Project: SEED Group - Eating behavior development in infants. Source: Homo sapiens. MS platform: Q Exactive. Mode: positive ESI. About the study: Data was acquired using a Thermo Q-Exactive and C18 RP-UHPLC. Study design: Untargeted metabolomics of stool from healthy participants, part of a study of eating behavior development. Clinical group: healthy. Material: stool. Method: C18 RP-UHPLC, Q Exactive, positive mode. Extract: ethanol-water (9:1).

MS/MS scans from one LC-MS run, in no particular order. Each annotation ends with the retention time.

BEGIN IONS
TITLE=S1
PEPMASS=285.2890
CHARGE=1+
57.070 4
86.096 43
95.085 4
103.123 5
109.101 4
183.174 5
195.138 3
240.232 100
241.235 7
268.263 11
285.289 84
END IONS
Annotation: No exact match. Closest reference: a known compound, CCCCCCCCCC(=O)NCCCCCN ([M+H]+ 257.2587), shifted by +28.0313 (+C2H4). That gives C17H36N2O ([M+H]+). Reads as C2H4 more (chain two carbons longer, or two methyls). Treat the relationship as a lead only. Eluted at 5.5 min.
Peak formulas, by exact mass: 86.096: C5H12N+; 95.085: C7H11+; 103.123: C5H15N2+; 109.101: C8H13+; 183.174: C12H23O+; 240.232: C15H30NO+; 268.263: C17H34NO+; 285.289: precursor

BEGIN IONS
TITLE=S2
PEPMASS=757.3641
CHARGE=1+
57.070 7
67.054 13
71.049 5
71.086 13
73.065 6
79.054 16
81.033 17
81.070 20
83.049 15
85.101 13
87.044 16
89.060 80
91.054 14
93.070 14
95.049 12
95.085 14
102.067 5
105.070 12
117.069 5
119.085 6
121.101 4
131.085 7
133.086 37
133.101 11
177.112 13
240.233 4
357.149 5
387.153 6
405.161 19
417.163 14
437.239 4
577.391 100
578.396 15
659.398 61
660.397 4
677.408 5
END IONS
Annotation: Best formula C38H60O11S2 as [M+H]+; not identified further. Eluted at 5.3 min.
Peak formulas, by exact mass: 57.070: C4H9+; 67.054: C5H7+; 71.049: C4H7O+; 71.086: C5H11+; 73.065: C4H9O+; 79.054: C6H7+; 81.033: C5H5O+; 81.070: C6H9+; 83.049: C5H7O+; 85.101: C6H13+; 87.044: C4H7O2+; 91.054: C7H7+; 93.070: C7H9+; 95.049: C6H7O+; 95.085: C7H11+; 105.070: C8H9+; 117.069: C9H9+; 119.085: C9H11+; 121.101: C9H13+; 131.085: C10H11+; 357.149: C24H21O3+; 387.153: C15H31O7S2+; 405.161: C15H33O8S2+; 417.163: C16H33O8S2+; 659.398: C38H59O7S+; 677.408: C38H61O8S+

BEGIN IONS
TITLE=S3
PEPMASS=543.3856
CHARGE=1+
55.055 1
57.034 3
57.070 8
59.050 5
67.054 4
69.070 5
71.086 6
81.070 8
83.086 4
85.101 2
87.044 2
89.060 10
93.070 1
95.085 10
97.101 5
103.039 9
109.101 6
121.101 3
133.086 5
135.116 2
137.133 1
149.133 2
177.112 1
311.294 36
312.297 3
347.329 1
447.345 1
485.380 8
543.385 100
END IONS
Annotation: Likely formula C28H56O8 ([M+Na]+, ion C28H56NaO8+). (p = 0.97). Eluted at 8.3 min.
Peak formulas, by exact mass: 57.034: C3H5O+; 57.070: C4H9+; 59.050: C3H7O+; 67.054: C5H7+; 69.070: C5H9+; 71.086: C5H11+; 81.070: C6H9+; 83.086: C6H11+; 85.101: C6H13+; 87.044: C4H7O2+; 95.085: C7H11+; 97.101: C7H13+; 103.039: C4H7O3+; 109.101: C8H13+; 121.101: C9H13+; 135.116: C10H15+; 149.133: C11H17+; 311.294: C20H39O2+; 347.329: C22H44NaO+; 485.380: C26H54NaO6+; 543.385: precursor
Chance of each structure for C28H56O8 [M+Na]+: CCCCCCCCCCCCCCCCOCCOCCOCCOCCOCCOCC(=O)O (10%); none of these (90%)

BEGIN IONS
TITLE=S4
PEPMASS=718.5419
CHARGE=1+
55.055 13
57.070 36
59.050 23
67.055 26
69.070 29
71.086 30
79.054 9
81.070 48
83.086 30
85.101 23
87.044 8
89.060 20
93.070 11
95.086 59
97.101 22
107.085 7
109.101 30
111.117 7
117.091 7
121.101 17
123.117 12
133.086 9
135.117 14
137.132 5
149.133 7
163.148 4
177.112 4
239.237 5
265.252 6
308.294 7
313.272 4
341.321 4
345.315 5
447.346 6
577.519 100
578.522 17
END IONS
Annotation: The ion is C39H77NO8P+. Class: Glycerophospholipids. (p = 1.00). Eluted at 8.6 min.
Peak formulas, by exact mass: 55.055: C4H7+; 57.070: C4H9+; 59.050: C3H7O+; 67.055: C5H7+; 69.070: C5H9+; 71.086: C5H11+; 79.054: C6H7+; 81.070: C6H9+; 83.086: C6H11+; 85.101: C6H13+; 87.044: C4H7O2+; 93.070: C7H9+; 95.086: C7H11+; 97.101: C7H13+; 107.085: C8H11+; 109.101: C8H13+; 111.117: C8H15+; 117.091: C6H13O2+; 121.101: C9H13+; 123.117: C9H15+; 135.117: C10H15+; 137.132: C10H17+; 149.133: C11H17+; 163.148: C12H19+; 239.237: C16H31O+; 265.252: C18H33O+; 308.294: C20H38NO+; 313.272: C19H37O3+; 341.321: C25H41+; 345.315: C24H41O+; 577.519: C37H69O4+

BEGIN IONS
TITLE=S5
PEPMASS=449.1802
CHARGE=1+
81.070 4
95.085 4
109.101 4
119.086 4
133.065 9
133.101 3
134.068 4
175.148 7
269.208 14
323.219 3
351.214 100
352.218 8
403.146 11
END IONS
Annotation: Likely formula C18H34O9S ([M+Na]+, ion C18H34NaO9S+). Class: Fatty Acyls. This ion alone may not settle the call. (p = 0.90). Eluted at 5.1 min.
Peak formulas, by exact mass: 133.065: C9H9O+; 175.148: C13H19+; 269.208: C14H30NaO3+; 351.214: C18H32NaO5+

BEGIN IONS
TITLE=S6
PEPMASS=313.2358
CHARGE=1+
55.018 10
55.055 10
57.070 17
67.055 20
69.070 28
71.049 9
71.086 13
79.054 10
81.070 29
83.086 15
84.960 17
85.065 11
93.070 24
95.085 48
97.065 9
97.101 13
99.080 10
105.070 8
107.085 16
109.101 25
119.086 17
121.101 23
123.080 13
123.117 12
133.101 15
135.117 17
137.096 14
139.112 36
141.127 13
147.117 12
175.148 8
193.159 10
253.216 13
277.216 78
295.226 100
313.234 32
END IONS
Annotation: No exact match. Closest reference: 8-hydroxy-8-(3-octyloxiran-2-yl)octanoic acid, CCCCCCCCC1OC1C(O)CCCCCCC(=O)O ([M+H-H2O]+ 297.2424), shifted by +15.9949 (+O). Ion formula C18H33O4+. The scaffold is a hypothesis. Eluted at 5.8 min.
Peak formulas, by exact mass: 55.055: C4H7+; 57.070: C4H9+; 67.055: C5H7+; 69.070: C5H9+; 71.049: C4H7O+; 71.086: C5H11+; 79.054: C6H7+; 81.070: C6H9+; 83.086: C6H11+; 85.065: C5H9O+; 93.070: C7H9+; 95.085: C7H11+; 97.065: C6H9O+; 97.101: C7H13+; 99.080: C6H11O+; 105.070: C8H9+; 107.085: C8H11+; 109.101: C8H13+; 119.086: C9H11+; 121.101: C9H13+; 123.080: C8H11O+; 123.117: C9H15+; 135.117: C10H15+; 137.096: C9H13O+; 139.112: C9H15O+; 141.127: C9H17O+; 147.117: C11H15+; 277.216: C18H29O2+; 295.226: C18H31O3+; 313.234: precursor

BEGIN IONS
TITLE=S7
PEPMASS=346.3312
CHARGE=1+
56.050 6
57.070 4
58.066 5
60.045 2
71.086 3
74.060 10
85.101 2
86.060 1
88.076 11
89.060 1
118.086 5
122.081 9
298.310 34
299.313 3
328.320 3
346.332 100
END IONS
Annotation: The ion is C20H44NO3+. Class: Organonitrogen compounds. (p = 0.98). Eluted at 7.0 min.
Peak formulas, by exact mass: 56.050: C3H6N+; 57.070: C4H9+; 58.066: C3H8N+; 60.045: C2H6NO+; 71.086: C5H11+; 74.060: C3H8NO+; 85.101: C6H13+; 88.076: C4H10NO+; 118.086: C5H12NO2+; 122.081: C4H12NO3+; 298.310: C19H40NO+; 328.320: C20H42NO2+; 346.332: precursor

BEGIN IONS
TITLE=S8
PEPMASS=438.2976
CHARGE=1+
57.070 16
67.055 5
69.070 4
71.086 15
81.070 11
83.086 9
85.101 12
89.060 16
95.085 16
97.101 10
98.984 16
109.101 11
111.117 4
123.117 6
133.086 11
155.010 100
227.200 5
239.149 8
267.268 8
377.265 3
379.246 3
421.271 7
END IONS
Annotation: The ion is C21H45NO6P+. (p = 0.99). Eluted at 7.2 min.
Peak formulas, by exact mass: 57.070: C4H9+; 67.055: C5H7+; 69.070: C5H9+; 71.086: C5H11+; 81.070: C6H9+; 83.086: C6H11+; 85.101: C6H13+; 95.085: C7H11+; 97.101: C7H13+; 98.984: H4O4P+; 109.101: C8H13+; 111.117: C8H15+; 123.117: C9H15+; 155.010: C3H8O5P+; 227.200: C14H27O2+; 267.268: C18H35O+; 421.271: C21H42O6P+
Chance of each structure for C21H41O6P [M+NH4]+: CPA(18:0/0:0), CCCCCCCCCCCCCCCCCC(=O)OCC1COP(=O)(O)O1 (45%); CCCCCCCC=CCCCCCCCCC1OCC(COP(=O)(O)O)O1 (3%); none of these (52%)

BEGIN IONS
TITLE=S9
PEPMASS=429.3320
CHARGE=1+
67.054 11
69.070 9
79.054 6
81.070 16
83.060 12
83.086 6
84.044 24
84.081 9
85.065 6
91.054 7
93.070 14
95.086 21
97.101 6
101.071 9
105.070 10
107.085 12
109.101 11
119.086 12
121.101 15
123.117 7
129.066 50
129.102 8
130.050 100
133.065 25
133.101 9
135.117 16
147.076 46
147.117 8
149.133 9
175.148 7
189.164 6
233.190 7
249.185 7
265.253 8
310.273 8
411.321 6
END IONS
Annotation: Likely formula C23H44N2O5 ([M+H]+, ion C23H45N2O5+). Class: Carboxylic acids and derivatives. (p = 0.94). Eluted at 5.7 min.
Peak formulas, by exact mass: 67.054: C5H7+; 69.070: C5H9+; 79.054: C6H7+; 81.070: C6H9+; 83.060: C4H7N2+; 83.086: C6H11+; 84.044: C4H6NO+; 84.081: C5H10N+; 85.065: C5H9O+; 91.054: C7H7+; 93.070: C7H9+; 95.086: C7H11+; 97.101: C7H13+; 101.071: C4H9N2O+; 105.070: C8H9+; 107.085: C8H11+; 109.101: C8H13+; 119.086: C9H11+; 121.101: C9H13+; 123.117: C9H15+; 129.066: C5H9N2O2+; 129.102: C6H13N2O+; 130.050: C5H8NO3+; 133.065: C9H9O+; 135.117: C10H15+; 147.076: C5H11N2O3+; 147.117: C11H15+; 149.133: C11H17+; 175.148: C13H19+; 189.164: C14H21+; 233.190: C16H25O+; 265.253: C18H33O+; 310.273: C19H36NO2+; 411.321: C23H43N2O4+

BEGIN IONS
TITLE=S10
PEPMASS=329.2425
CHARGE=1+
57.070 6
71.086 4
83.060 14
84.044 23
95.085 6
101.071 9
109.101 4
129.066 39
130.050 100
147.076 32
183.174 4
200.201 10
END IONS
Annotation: Level 2: C17H32N2O4 | [M+H]+ | CCCCCCCCCCCC(=O)NC(CCC(N)=O)C(=O)O Branching and double-bond position are not determined by this spectrum. Eluted at 5.2 min.
Peak formulas, by exact mass: 57.070: C4H9+; 71.086: C5H11+; 83.060: C4H7N2+; 84.044: C4H6NO+; 95.085: C7H11+; 101.071: C4H9N2O+; 109.101: C8H13+; 129.066: C5H9N2O2+; 130.050: C5H8NO3+; 147.076: C5H11N2O3+; 183.174: C12H23O+; 200.201: C12H26NO+

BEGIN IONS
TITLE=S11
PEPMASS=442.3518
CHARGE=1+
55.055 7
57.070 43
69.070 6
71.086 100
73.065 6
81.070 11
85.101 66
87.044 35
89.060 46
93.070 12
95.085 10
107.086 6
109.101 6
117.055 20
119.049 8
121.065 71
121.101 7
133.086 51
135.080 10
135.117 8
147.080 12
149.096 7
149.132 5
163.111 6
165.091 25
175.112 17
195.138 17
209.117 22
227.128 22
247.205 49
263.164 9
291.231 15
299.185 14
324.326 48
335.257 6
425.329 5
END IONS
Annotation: The ion is C25H48NO5+. (p = 0.96). Eluted at 7.4 min.
Peak formulas, by exact mass: 55.055: C4H7+; 57.070: C4H9+; 69.070: C5H9+; 71.086: C5H11+; 73.065: C4H9O+; 81.070: C6H9+; 85.101: C6H13+; 87.044: C4H7O2+; 93.070: C7H9+; 95.085: C7H11+; 107.086: C8H11+; 109.101: C8H13+; 117.055: C5H9O3+; 119.049: C8H7O+; 121.065: C8H9O+; 121.101: C9H13+; 135.080: C9H11O+; 135.117: C10H15+; 147.080: C10H11O+; 149.096: C10H13O+; 149.132: C11H17+; 163.111: C11H15O+; 165.091: C10H13O2+; 175.112: C12H15O+; 195.138: C12H19O2+; 209.117: C12H17O3+; 227.128: C12H19O4+; 299.185: C16H27O5+; 324.326: C21H42NO+

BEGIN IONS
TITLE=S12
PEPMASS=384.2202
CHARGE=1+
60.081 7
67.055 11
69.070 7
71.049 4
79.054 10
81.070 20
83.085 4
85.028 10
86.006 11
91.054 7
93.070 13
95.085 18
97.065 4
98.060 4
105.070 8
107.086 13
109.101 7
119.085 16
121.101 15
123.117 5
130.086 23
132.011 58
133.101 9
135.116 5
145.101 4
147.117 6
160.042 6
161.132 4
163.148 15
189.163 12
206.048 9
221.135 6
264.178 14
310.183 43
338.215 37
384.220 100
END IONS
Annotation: Likely formula C20H33NO4S ([M+H]+, ion C20H34NO4S+). (p = 0.95). Eluted at 5.4 min.
Peak formulas, by exact mass: 60.081: C3H10N+; 67.055: C5H7+; 69.070: C5H9+; 71.049: C4H7O+; 79.054: C6H7+; 81.070: C6H9+; 83.085: C6H11+; 85.028: C4H5O2+; 86.006: C3H4NS+; 91.054: C7H7+; 93.070: C7H9+; 95.085: C7H11+; 97.065: C6H9O+; 98.060: C5H8NO+; 105.070: C8H9+; 107.086: C8H11+; 109.101: C8H13+; 119.085: C9H11+; 121.101: C9H13+; 123.117: C9H15+; 130.086: C6H12NO2+; 132.011: C4H6NO2S+; 135.116: C10H15+; 145.101: C11H13+; 147.117: C11H15+; 160.042: C6H10NO2S+; 161.132: C12H17+; 163.148: C12H19+; 189.163: C14H21+; 206.048: C7H12NO4S+; 221.135: C14H21S+; 264.178: C16H26NS+; 310.183: C17H28NO2S+; 338.215: C19H32NO2S+; 384.220: precursor
